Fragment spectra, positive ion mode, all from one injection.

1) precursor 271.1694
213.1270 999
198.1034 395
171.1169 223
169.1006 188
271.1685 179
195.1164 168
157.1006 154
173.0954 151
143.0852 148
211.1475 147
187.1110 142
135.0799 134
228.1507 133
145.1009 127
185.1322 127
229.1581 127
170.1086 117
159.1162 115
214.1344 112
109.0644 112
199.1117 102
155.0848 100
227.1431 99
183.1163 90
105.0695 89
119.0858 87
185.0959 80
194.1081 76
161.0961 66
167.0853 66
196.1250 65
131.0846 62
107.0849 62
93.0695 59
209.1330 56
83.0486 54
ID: Composition C18H23O2+; not identified further. Retention time: 733 s.
Peak assignments: 271.1685 C18H23O2+ precursor | 229.1581 C16H21O+ loss of C2H2O | 228.1507 C16H20O+• | 227.1431 C16H19O+ loss of C2H4O | 214.1344 C15H18O+• | 213.1270 C15H17O+ loss of C3H6O | 211.1475 C16H19+ loss of C2H4O2 | 199.1117 C14H15O+ loss of C4H8O | 198.1034 C14H14O+• | 195.1164 C15H15+ loss of C3H8O2 | 187.1110 C13H15O+ loss of C5H8O | 185.1322 C14H17+ loss of C4H6O2 | 185.0959 C13H13O+ loss of C5H10O | 183.1163 C14H15+ loss of C4H8O2 | 173.0954 C12H13O+ loss of C6H10O | 171.1169 C13H15+ | 170.1086 C13H14+• | 169.1006 C13H13+ | 167.0853 C13H11+ | 161.0961 C11H13O+ | 159.1162 C12H15+ | 157.1006 C12H13+ | 155.0848 C12H11+ | 145.1009 C11H13+ | 143.0852 C11H11+ | 135.0799 C9H11O+ | 131.0846 C10H11+ | 119.0858 C9H11+ | 109.0644 C7H9O+ | 107.0849 C8H11+ | 105.0695 C8H9+ | 93.0695 C7H9+ | 83.0486 C5H7O+

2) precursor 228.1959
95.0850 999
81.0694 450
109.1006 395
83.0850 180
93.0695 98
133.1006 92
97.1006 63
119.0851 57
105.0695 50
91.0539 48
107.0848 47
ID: Composition C13H26NO2+; not identified further. Retention time: 779 s.
Peak assignments: 133.1006 C10H13+ loss of C3H13NO2 | 119.0851 C9H11+ | 109.1006 C8H13+ | 107.0848 C8H11+ | 105.0695 C8H9+ | 97.1006 C7H13+ | 95.0850 C7H11+ | 93.0695 C7H9+ | 91.0539 C7H7+ | 83.0850 C6H11+ | 81.0694 C6H9+

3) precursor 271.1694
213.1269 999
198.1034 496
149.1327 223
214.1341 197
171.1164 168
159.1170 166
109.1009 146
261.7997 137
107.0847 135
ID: Ion formula probably C18H23O2+. Retention time: 768 s.
Peak assignments: 214.1341 C15H18O+• | 213.1269 C15H17O+ loss of C3H6O | 198.1034 C14H14O+• | 171.1164 C13H15+ | 159.1170 C12H15+ | 149.1327 C11H17+ | 109.1009 C8H13+ | 107.0847 C8H11+

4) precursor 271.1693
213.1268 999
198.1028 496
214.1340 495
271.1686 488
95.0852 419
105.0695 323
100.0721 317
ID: Level 4: C18H23O2+. Retention time: 746 s.
Peak assignments: 271.1686 C18H23O2+ precursor | 214.1340 C15H18O+• | 213.1268 C15H17O+ loss of C3H6O | 198.1028 C14H14O+• | 105.0695 C8H9+ | 95.0852 C7H11+

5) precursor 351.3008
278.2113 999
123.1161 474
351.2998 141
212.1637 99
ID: Likely formula C21H38N2O2 ([M+H]+, ion C21H39N2O2+). Retention time: 732 s.
Ranked candidates for C21H38N2O2 [M+H]+: CCCCCCCCC1CC(=O)N(C2CC(C)(C)NC(C)(C)C2)C1=O, p=23% | CCC1C(=O)N(C2CC(C)(C)NC(C)(C)C2)C(=O)C1C(C)(CC)CC, p=5% | CCC(C)(C)CC1C(=O)N(C2CC(C)(C)NC(C)(C)C2)C(=O)C1(C)C, p=4% | not listed, p=68%
Peak assignments: 351.2998 C21H39N2O2+ precursor | 278.2113 C17H28NO2+ loss of C4H11N | 212.1637 C12H22NO2+ | 123.1161 C9H15+

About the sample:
Species: Sorghum bicolor
MS platform: Orbitrap Fusion
Method: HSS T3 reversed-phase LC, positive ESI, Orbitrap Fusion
Strain: accession PI29
Material: root
Dataset: Sorghum Root Metabolomics
Repository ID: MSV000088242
